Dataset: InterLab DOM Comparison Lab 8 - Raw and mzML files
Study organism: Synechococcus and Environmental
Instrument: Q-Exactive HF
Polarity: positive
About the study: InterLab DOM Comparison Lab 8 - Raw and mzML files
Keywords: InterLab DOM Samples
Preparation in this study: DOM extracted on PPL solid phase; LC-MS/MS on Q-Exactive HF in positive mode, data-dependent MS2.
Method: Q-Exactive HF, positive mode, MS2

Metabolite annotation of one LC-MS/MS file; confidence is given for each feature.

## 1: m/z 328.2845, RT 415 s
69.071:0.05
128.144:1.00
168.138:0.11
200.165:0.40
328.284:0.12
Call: The ion is C19H38NO3+.

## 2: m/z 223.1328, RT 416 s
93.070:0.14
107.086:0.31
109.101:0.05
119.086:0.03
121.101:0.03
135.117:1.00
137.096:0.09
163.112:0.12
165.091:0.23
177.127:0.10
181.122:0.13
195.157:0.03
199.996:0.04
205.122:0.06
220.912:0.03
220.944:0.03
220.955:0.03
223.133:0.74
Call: Assigned ions: 181.122 C11H17O2+, 165.091 C10H13O2+, 163.112 C11H15O+, 135.117 C10H15+, 107.086 C8H11+, 93.070 C7H9+. Likely formula C13H18O3 ([M+H]+, ion C13H19O3+).

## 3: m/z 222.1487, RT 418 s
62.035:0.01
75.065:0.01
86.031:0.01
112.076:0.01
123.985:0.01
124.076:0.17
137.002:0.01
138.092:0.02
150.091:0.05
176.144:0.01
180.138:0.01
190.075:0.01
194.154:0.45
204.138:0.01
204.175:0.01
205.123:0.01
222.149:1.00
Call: Fragment formulas: 194.154 C12H20NO+, 124.076 C7H10NO+. The ion is C13H20NO2+.

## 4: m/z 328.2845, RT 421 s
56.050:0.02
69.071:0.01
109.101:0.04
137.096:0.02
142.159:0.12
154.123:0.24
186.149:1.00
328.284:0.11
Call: Ion formula probably C19H38NO3+.

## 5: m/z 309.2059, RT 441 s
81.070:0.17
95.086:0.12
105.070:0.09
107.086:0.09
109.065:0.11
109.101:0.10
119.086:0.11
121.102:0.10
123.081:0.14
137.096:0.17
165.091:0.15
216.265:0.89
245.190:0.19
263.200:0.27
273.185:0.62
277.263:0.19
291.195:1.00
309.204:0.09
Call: The ion is C18H29O4+.

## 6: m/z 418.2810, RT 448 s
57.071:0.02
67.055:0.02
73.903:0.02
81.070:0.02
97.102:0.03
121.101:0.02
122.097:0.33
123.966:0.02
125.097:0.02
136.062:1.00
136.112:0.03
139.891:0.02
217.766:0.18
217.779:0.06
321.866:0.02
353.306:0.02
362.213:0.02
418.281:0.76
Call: Assigned ions: 136.062 C5H6N5+, 122.097 C8H12N+. Likely formula C22H35N5O3 ([M+H]+, ion C22H36N5O3+). Class: Imidazopyrimidines.
Structure candidates for C22H35N5O3 [M+H]+, most likely first: O=C(O)CCCCCCCCCCCCCCCC(=O)Nc1ncnc2nc[nH]c12 (in silico), p=0.15; CCCCCCCCCCCC(=O)Nc1ncnc2c1ncn2C1CCC(CO)O1, p=0.05; not listed, p=0.80

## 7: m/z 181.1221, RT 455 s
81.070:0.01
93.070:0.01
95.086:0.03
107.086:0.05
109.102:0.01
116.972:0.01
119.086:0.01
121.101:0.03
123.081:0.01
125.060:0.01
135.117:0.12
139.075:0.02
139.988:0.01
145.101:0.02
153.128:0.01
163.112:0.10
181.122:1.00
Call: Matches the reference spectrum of Dihydroactinidiolide. Formula C11H16O2, ion [M+H]+, structure O=C1C=C2C(C)(C)CCCC2(C)O1.

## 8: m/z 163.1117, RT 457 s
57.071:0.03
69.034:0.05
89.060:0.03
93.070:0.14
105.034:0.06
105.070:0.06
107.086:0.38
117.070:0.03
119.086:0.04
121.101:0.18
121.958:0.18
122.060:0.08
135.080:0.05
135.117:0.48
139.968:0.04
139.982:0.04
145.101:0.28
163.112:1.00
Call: The ion is C11H15O+.

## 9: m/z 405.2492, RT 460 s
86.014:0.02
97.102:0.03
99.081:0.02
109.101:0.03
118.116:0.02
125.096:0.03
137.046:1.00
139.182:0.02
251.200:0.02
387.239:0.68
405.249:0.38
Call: Likely formula C21H32N4O4 ([M+H]+, ion C21H33N4O4+).
Structure candidates for C21H32N4O4 [M+H]+, most likely first: O=C(O)CCCCCCCCCCCCCCC(=O)n1cnc2c(=O)[nH]cnc21 (in silico), p=0.07; CCCCCCC(C(=O)CCCCCCCC(=O)O)n1cnc2c(=O)[nH]cnc21 (in silico), p=0.03; not listed, p=0.90

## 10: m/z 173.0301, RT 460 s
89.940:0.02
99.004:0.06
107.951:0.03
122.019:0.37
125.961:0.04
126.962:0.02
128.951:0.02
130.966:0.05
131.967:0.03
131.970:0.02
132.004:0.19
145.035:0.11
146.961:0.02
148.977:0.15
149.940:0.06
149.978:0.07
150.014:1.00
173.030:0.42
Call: Unknown.

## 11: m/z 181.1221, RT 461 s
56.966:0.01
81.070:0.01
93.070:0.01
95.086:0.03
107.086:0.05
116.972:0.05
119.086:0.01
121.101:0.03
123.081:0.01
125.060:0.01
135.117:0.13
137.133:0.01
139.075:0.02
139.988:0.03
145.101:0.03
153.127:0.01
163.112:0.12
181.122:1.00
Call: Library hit: Dihydroactinidiolide; C11H16O2; [M+H]+; CC1(C)CCCC2(C)OC(=O)C=C12. Compound class: Organoheterocyclic compounds > Benzofurans.

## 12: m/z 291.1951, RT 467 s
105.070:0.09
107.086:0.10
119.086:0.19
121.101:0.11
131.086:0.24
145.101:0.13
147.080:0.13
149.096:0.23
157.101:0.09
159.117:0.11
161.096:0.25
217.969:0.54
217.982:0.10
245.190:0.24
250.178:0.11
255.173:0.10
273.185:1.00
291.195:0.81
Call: The ion is C18H27O3+.

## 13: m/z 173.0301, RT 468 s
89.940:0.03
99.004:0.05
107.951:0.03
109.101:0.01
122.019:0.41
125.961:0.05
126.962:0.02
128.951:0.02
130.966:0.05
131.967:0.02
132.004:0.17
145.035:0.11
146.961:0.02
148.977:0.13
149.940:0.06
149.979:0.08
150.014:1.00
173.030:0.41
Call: Not annotated.

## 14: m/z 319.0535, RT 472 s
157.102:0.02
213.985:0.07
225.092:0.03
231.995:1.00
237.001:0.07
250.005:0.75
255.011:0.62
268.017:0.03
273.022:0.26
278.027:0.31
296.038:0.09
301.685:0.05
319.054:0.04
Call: No confident match or formula.

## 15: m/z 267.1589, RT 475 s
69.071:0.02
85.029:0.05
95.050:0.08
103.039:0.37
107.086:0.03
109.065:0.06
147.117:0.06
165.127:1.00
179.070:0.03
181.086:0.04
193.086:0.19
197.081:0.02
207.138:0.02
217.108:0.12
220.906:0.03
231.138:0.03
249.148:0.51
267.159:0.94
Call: Fragments: 249.148 C15H21O3+, 165.127 C11H17O+. The ion is C15H23O4+.

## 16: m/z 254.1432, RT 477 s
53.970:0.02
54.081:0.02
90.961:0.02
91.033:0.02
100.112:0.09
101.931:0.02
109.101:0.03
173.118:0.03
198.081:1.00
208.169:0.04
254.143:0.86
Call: C11H19N5S, seen as [M+H]+; assigned to Irgarol, CSc1nc(NC2CC2)nc(NC(C)(C)C)n1. Class: Triazines.
Structure candidates for C11H19N5S [M+H]+, most likely first: Irgarol, CSc1nc(NC2CC2)nc(NC(C)(C)C)n1, p=0.93; not listed, p=0.07

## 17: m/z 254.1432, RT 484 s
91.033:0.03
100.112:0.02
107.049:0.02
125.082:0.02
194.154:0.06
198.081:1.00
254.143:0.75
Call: C11H19N5S, seen as [M+H]+; assigned to Irgarol, CSc1nc(NC2CC2)nc(NC(C)(C)C)n1. Class: Triazines.
Structure candidates for C11H19N5S [M+H]+, most likely first: Irgarol, CSc1nc(NC2CC2)nc(NC(C)(C)C)n1, p=0.92; not listed, p=0.08

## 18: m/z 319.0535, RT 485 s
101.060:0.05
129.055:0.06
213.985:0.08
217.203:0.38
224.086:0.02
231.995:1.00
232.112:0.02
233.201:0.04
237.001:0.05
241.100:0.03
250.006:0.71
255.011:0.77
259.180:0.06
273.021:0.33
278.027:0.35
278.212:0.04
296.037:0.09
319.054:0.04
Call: Unassigned.

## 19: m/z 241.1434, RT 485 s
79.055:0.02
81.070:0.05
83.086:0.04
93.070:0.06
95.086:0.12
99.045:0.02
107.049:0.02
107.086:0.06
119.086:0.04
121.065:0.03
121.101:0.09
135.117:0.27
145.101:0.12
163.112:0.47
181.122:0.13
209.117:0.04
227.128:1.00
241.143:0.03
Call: Likely formula C13H20O4 ([M+H]+, ion C13H21O4+).

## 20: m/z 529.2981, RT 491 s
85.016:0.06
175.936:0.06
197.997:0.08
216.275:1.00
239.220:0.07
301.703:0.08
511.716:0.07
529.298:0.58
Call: No confident match or formula.
